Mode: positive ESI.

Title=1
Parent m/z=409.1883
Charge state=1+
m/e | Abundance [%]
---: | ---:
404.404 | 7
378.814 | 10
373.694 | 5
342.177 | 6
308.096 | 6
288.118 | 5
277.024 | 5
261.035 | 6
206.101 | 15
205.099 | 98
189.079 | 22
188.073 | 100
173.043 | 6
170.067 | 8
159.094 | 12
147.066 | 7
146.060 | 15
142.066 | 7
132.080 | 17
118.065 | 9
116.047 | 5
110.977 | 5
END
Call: Fragment formulas: 205.099 C11H13N2O2+, 188.073 C11H10NO2+, 159.094 C10H11N2+, 142.066 C10H8N+. Ion formula C22H25N4O4+; adduct and structure open. Likely class: Indoles and derivatives. RT = 1.4 min

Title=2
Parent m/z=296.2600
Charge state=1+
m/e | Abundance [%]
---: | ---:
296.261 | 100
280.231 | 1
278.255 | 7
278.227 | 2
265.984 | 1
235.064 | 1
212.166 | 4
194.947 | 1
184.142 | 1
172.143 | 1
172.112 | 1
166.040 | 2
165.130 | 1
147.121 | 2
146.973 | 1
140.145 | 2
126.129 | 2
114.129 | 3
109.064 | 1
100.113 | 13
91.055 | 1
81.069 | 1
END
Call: Ion formula C18H34NO2+; adduct and structure open. RT = 2.7 min

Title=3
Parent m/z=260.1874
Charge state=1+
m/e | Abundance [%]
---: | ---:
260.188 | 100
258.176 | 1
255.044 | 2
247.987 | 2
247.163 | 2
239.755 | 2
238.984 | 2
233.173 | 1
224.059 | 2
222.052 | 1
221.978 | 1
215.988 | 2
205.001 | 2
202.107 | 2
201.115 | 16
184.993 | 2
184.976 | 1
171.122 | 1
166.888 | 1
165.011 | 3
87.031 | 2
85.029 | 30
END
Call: Main product ions: 201.115 C10H17O4+, 85.029 C4H5O2+. Ion formula C13H26NO4+; adduct and structure open. Likely class: Fatty Acyls. RT = 1.9 min

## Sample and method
Organism or sample type: Mus musculus
MS platform: Bruker impact HD (Q-TOF)
Preparation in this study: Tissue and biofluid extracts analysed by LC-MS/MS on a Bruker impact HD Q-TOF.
Sample: time: embryonic day 17.5; material: fetal brain; treatment: saline (vehicle control)
Dataset: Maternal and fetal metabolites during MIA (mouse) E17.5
Keywords: Microbiome, pregnancy, fetomaternal
Accession: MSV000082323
